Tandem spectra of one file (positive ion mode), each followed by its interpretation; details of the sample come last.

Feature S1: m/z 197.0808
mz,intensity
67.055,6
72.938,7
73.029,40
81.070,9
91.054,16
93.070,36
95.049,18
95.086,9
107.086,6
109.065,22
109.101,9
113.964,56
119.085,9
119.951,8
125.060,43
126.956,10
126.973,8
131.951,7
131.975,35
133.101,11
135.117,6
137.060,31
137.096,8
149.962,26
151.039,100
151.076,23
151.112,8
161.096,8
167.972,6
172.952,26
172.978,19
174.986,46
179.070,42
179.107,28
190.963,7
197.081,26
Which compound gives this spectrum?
C10H13O4+; most likely C10H12O4 as [M+H]+. No structure assigned. Likely class: Organooxygen compounds. (p = 0.95). Eluted at 8.5 min.
Annotated peaks: m/z 67.055 C5H7+; m/z 73.029 C3H5O2+; m/z 81.070 C6H9+; m/z 91.054 C7H7+; m/z 93.070 C7H9+; m/z 95.049 C6H7O+; m/z 95.086 C7H11+; m/z 107.086 C8H11+; m/z 109.065 C7H9O+; m/z 109.101 C8H13+; m/z 119.085 C9H11+; m/z 125.060 C7H9O2+; m/z 137.060 C8H9O2+; m/z 151.039 C8H7O3+; m/z 151.076 C9H11O2+; m/z 179.070 C10H11O3+; m/z 197.081 precursor
Possible structures for C10H12O4 [M+H]+ (probability): beta-Hydroxypropiovanillone, COc1cc(C(=O)CCO)ccc1O, p=0.15; other, p=0.85

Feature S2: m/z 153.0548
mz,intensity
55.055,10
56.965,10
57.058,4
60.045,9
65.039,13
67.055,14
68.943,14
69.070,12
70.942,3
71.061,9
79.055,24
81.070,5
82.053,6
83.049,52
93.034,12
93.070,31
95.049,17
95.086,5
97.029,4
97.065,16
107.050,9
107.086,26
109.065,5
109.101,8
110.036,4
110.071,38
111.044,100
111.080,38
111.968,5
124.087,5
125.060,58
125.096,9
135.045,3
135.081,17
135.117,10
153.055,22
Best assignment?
The ion is C8H9O3+. (p = 1.00). Eluted at 8.9 min.
Annotated peaks: m/z 55.055 C4H7+; m/z 65.039 C5H5+; m/z 67.055 C5H7+; m/z 69.070 C5H9+; m/z 79.055 C6H7+; m/z 81.070 C6H9+; m/z 83.049 C5H7O+; m/z 93.034 C6H5O+; m/z 95.049 C6H7O+; m/z 97.065 C6H9O+; m/z 107.050 C7H7O+; m/z 109.065 C7H9O+; m/z 111.044 C6H7O2+; m/z 125.060 C7H9O2+; m/z 153.055 precursor

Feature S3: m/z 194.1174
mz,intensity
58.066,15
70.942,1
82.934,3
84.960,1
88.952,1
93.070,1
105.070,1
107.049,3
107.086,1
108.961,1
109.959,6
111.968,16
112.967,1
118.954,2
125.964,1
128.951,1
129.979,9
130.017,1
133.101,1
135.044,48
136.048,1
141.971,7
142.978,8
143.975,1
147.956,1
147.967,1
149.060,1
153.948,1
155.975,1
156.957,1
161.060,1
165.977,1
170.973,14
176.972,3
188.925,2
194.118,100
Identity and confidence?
The ion is C11H16NO2+. (p = 0.99). Eluted at 8.0 min.
Annotated peaks: m/z 58.066 C3H8N+; m/z 107.049 C7H7O+; m/z 135.044 C8H7O2+; m/z 194.118 precursor
Possible structures (probability): 4-[2-(methylamino)propyl]benzoic acid, CNC(C)Cc1ccc(C(=O)O)cc1 as [M+H]+, p=0.06; 3,4-Methylenedioxy-N-methylamphetamine (MDMA), CNC(C)Cc1ccc2c(c1)OCO2 as [M+H]+, p=0.06; (4-carboxyphenyl)methyl-trimethylazanium, C[N+](C)(C)Cc1ccc(C(=O)O)cc1 as [M]+, p=0.05; other, p=0.83

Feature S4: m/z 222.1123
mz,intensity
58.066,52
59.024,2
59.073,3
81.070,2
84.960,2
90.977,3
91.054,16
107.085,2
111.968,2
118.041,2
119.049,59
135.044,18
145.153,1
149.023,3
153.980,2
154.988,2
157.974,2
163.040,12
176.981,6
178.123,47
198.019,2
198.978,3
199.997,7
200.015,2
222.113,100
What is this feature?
The ion is C12H16NO3+. (p = 1.00). Eluted at 8.4 min.
Annotated peaks: m/z 58.066 C3H8N+; m/z 91.054 C7H7+; m/z 119.049 C8H7O+; m/z 135.044 C8H7O2+; m/z 149.023 C8H5O3+; m/z 163.040 C9H7O3+; m/z 178.123 C11H16NO+; m/z 222.113 precursor
Possible structures for C12H16NO3 [M]+ (probability): C[N+](C)(C)CC(=O)c1ccc(C(=O)O)cc1 (in silico), p=0.09; C[N+](C)(C)C(C(=O)O)C(=O)c1ccccc1 (in silico), p=0.07; other, p=0.84

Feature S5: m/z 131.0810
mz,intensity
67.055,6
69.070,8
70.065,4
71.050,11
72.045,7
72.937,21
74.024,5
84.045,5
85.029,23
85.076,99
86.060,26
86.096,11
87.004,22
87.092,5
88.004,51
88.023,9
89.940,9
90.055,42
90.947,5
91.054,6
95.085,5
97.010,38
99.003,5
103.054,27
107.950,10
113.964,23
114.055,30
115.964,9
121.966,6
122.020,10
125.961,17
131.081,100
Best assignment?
The ion is C5H11N2O2+. (p = 0.92). Eluted at 8.6 min.
Annotated peaks: m/z 71.050 C4H7O+; m/z 72.045 C3H6NO+; m/z 74.024 C2H4NO2+; m/z 84.045 C4H6NO+; m/z 85.029 C4H5O2+; m/z 85.076 C4H9N2+; m/z 86.060 C4H8NO+; m/z 87.092 C4H11N2+; m/z 90.055 C3H8NO2+; m/z 114.055 C5H8NO2+; m/z 131.081 precursor

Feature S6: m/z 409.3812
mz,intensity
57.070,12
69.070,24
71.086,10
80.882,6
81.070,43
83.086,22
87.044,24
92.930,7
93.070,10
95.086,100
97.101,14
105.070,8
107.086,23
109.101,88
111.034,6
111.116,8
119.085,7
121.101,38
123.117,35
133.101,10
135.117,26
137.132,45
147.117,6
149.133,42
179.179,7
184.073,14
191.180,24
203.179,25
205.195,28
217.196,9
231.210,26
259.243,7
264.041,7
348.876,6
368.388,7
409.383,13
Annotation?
The ion is C30H49+. (p = 1.00). Eluted at 7.6 min.
Annotated peaks: m/z 57.070 C4H9+; m/z 69.070 C5H9+; m/z 71.086 C5H11+; m/z 81.070 C6H9+; m/z 83.086 C6H11+; m/z 93.070 C7H9+; m/z 95.086 C7H11+; m/z 97.101 C7H13+; m/z 105.070 C8H9+; m/z 107.086 C8H11+; m/z 109.101 C8H13+; m/z 111.116 C8H15+; m/z 119.085 C9H11+; m/z 123.117 C9H15+; m/z 135.117 C10H15+; m/z 137.132 C10H17+; m/z 147.117 C11H15+; m/z 149.133 C11H17+; m/z 179.179 C13H23+; m/z 191.180 C14H23+; m/z 203.179 C15H23+; m/z 205.195 C15H25+; m/z 217.196 C16H25+; m/z 231.210 C17H27+; m/z 259.243 C19H31+; m/z 409.383 precursor

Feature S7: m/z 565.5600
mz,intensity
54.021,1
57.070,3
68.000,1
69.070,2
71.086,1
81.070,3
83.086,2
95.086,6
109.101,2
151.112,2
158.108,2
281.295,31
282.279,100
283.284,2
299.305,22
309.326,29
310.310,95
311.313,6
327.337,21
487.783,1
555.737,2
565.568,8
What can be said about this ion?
Not annotated. Eluted at 7.6 min.

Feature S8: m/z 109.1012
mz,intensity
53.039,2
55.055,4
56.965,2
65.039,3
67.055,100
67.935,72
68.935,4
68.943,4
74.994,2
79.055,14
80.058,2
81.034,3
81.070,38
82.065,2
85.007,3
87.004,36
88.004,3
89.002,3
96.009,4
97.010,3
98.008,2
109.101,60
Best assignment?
The ion is C8H13+. (p = 0.98). Eluted at 8.6 min.
Annotated peaks: m/z 55.055 C4H7+; m/z 67.055 C5H7+; m/z 79.055 C6H7+; m/z 81.070 C6H9+; m/z 109.101 precursor
Possible structures for C8H12 [M+H]+ (probability): 4-Vinylcyclohexene, C=CC1CC=CCC1, p=0.06; 1,3-Octadiene, C1=CCCCCC=C1, p=0.04; other, p=0.90

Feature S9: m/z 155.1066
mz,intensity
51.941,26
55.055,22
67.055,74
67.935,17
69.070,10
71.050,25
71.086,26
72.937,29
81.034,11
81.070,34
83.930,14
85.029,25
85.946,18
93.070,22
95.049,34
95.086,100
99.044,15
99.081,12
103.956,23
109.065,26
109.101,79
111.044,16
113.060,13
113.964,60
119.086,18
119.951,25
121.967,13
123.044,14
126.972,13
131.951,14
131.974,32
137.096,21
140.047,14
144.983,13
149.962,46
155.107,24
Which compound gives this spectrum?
The ion is C9H15O2+. (p = 1.00). Eluted at 8.5 min.
Annotated peaks: m/z 55.055 C4H7+; m/z 67.055 C5H7+; m/z 69.070 C5H9+; m/z 71.050 C4H7O+; m/z 71.086 C5H11+; m/z 81.034 C5H5O+; m/z 81.070 C6H9+; m/z 85.029 C4H5O2+; m/z 93.070 C7H9+; m/z 95.049 C6H7O+; m/z 95.086 C7H11+; m/z 99.044 C5H7O2+; m/z 99.081 C6H11O+; m/z 109.065 C7H9O+; m/z 109.101 C8H13+; m/z 111.044 C6H7O2+; m/z 113.060 C6H9O2+; m/z 119.086 C9H11+; m/z 137.096 C9H13O+; m/z 155.107 precursor
Possible structures (probability): 5-pentyl-3H-furan-2-one, CCCCCC1=CCC(=O)O1 as [M+H]+, p=0.05; 4-oxononanoic acid, CCCCCC(=O)CCC(=O)O as [M+H-H2O]+, p=0.05; other, p=0.90

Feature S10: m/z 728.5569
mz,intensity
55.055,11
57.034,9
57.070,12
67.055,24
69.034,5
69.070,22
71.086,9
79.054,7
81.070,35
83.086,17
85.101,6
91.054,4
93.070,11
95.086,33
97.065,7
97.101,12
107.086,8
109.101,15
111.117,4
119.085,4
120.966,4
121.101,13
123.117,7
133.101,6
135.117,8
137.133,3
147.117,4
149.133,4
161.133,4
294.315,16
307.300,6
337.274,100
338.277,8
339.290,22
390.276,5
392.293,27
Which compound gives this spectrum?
The ion is C41H79NO7P+. Likely class: Glycerophospholipids. (p = 1.00). Eluted at 7.7 min.
Annotated peaks: m/z 55.055 C4H7+; m/z 57.034 C3H5O+; m/z 57.070 C4H9+; m/z 67.055 C5H7+; m/z 69.034 C4H5O+; m/z 69.070 C5H9+; m/z 71.086 C5H11+; m/z 79.054 C6H7+; m/z 81.070 C6H9+; m/z 83.086 C6H11+; m/z 85.101 C6H13+; m/z 91.054 C7H7+; m/z 93.070 C7H9+; m/z 95.086 C7H11+; m/z 97.065 C6H9O+; m/z 97.101 C7H13+; m/z 107.086 C8H11+; m/z 109.101 C8H13+; m/z 111.117 C8H15+; m/z 123.117 C9H15+; m/z 135.117 C10H15+; m/z 147.117 C11H15+; m/z 149.133 C11H17+; m/z 294.315 C20H40N+; m/z 307.300 C21H39O+; m/z 337.274 C21H37O3+; m/z 339.290 C21H39O3+; m/z 390.276 C20H41NO4P+; m/z 392.293 C20H43NO4P+

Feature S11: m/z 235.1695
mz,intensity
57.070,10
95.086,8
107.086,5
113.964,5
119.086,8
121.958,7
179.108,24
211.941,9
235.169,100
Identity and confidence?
C15H23O2+; most likely C15H22O2 as [M+H]+. No structure assigned. (p = 0.95). Eluted at 8.9 min.
Annotated peaks: m/z 57.070 C4H9+; m/z 95.086 C7H11+; m/z 107.086 C8H11+; m/z 119.086 C9H11+; m/z 179.108 C11H15O2+; m/z 235.169 precursor
Possible structures for C15H22O2 [M+H]+ (probability): 3,5-Ditert-butyl-4-hydroxybenzaldehyde, CC(C)(C)c1cc(C=O)cc(C(C)(C)C)c1O, p=0.49; 7-tert-butyl-2,2,5-trimethyl-3H-1-benzofuran-6-ol, Cc1cc2c(c(C(C)(C)C)c1O)OC(C)(C)C2, p=0.04; other, p=0.47

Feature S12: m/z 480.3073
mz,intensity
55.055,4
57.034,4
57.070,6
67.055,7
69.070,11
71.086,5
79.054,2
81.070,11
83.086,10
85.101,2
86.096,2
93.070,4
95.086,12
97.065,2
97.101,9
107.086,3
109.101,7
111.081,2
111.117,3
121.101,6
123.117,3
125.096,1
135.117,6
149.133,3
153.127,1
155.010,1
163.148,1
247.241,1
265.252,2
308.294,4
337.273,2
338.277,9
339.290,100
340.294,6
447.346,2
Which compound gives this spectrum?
LPE 18:1, C23H46NO7P, [M+H]+; lysophosphatidylethanolamine by its class-specific fragments. Eluted at 7.7 min.
Annotated peaks: m/z 55.055 C4H7+; m/z 57.034 C3H5O+; m/z 57.070 C4H9+; m/z 67.055 C5H7+; m/z 69.070 C5H9+; m/z 71.086 C5H11+; m/z 81.070 C6H9+; m/z 83.086 C6H11+; m/z 95.086 C7H11+; m/z 97.101 C7H13+; m/z 109.101 C8H13+; m/z 135.117 C10H15+; m/z 339.290 C21H39O3+

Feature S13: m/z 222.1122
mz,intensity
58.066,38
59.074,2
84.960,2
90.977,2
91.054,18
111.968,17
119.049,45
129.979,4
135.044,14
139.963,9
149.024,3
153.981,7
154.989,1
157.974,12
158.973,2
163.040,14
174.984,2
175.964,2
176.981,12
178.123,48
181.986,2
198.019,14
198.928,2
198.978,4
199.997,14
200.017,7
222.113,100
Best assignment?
The ion is C12H16NO3+. (p = 1.00). Eluted at 8.0 min.
Annotated peaks: m/z 58.066 C3H8N+; m/z 91.054 C7H7+; m/z 119.049 C8H7O+; m/z 135.044 C8H7O2+; m/z 149.024 C8H5O3+; m/z 163.040 C9H7O3+; m/z 178.123 C11H16NO+; m/z 222.113 precursor
Possible structures for C12H16NO3 [M]+ (probability): C[N+](C)(C)CC(=O)c1ccc(C(=O)O)cc1 (in silico), p=0.10; C[N+](C)(C)C(C(=O)O)C(=O)c1ccccc1 (in silico), p=0.10; other, p=0.80

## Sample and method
Organism: Homo sapiens
Instrument: Q Exactive
Extract: ethanol-water (9:1)
Material: vagina
Method: C18 positive ESI, Q Exactive
Clinical group: healthy
Dataset: Amerindians UrbanizationGradient
